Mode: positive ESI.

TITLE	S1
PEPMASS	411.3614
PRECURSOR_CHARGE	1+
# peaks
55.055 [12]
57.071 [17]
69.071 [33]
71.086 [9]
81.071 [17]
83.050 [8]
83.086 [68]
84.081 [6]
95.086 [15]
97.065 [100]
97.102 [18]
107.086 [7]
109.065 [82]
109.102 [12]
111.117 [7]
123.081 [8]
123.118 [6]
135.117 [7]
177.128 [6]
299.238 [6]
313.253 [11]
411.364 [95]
Likely formula C29H46O ([M+H]+, ion C29H47O+). Confidence 0.96. RT 815 s.
Assigned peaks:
411.364: C29H47O+ (precursor)
313.253: C22H33O+ loss of C7H14
299.238: C21H31O+
177.128: C12H17O+
135.117: C10H15+
123.118: C9H15+
123.081: C8H11O+
111.117: C8H15+
109.102: C8H13+
109.065: C7H9O+
107.086: C8H11+
97.102: C7H13+
97.065: C6H9O+
95.086: C7H11+
83.086: C6H11+
83.050: C5H7O+
81.071: C6H9+
71.086: C5H11+
69.071: C5H9+
57.071: C4H9+
55.055: C4H7+
Ranked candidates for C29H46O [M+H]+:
Stigmasta-4,22-dien-3-one, CCC(C=CC(C)C1CCC2C3CCC4=CC(=O)CCC4(C)C3CCC12C)C(C)C, p=21%
C=C(CCC(C)C1CCC2C3CCC4=CC(=O)CCC4(C)C3CCC12C)C(C)CC, p=3%
other, p=76%

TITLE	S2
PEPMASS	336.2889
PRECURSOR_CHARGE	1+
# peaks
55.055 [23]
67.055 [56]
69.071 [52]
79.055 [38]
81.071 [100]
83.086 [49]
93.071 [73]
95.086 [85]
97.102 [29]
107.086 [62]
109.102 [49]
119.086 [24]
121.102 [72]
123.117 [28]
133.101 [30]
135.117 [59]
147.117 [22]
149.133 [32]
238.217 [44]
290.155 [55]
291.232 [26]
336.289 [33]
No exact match. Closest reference: rosiptor, C=C1CCC2C(CN)C(C3(C)CCC(O)CC3CO)CCC12C ([M+H]+ 322.2741), shifted by +14.0157 (+CH2). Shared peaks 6, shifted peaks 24. Formula C21H37NO2, [M+H]+. Probably one more CH2 (methylated form or homolog); the site is not known. The scaffold is a hypothesis. RT 814 s.
Assigned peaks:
336.289: C21H38NO2+ (precursor)
149.133: C11H17+
147.117: C11H15+
135.117: C10H15+
133.101: C10H13+
123.117: C9H15+
121.102: C9H13+
119.086: C9H11+
109.102: C8H13+
107.086: C8H11+
97.102: C7H13+
95.086: C7H11+
93.071: C7H9+
83.086: C6H11+
81.071: C6H9+
79.055: C6H7+
69.071: C5H9+
67.055: C5H7+
55.055: C4H7+

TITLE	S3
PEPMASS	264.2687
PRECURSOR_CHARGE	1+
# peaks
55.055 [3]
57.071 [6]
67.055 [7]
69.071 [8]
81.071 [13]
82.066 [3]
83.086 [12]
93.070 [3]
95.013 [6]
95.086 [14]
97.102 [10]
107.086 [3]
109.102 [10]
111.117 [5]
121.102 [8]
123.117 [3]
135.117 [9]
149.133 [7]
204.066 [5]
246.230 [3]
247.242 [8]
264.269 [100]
Composition C18H34N+; not identified further. May be an in-source fragment. Confidence 1.00. RT 814 s.
Assigned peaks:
264.269: C18H34N+ (precursor)
247.242: C18H31+ loss of NH3
149.133: C11H17+
135.117: C10H15+
123.117: C9H15+
121.102: C9H13+
111.117: C8H15+
109.102: C8H13+
107.086: C8H11+
97.102: C7H13+
95.086: C7H11+
93.070: C7H9+
83.086: C6H11+
82.066: C5H8N+
81.071: C6H9+
69.071: C5H9+
67.055: C5H7+
57.071: C4H9+
55.055: C4H7+

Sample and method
Source given for the study: cereal vinegar sediment (food)
Acquired on: Q Exactive HF-X
Study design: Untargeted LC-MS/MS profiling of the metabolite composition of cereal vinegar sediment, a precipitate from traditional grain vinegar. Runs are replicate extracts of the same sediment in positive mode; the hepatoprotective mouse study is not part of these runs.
Sample: extract: 80% methanol; method: positive mode, HSS T3, Q Exactive HF-X; material: cereal vinegar sediment
Title: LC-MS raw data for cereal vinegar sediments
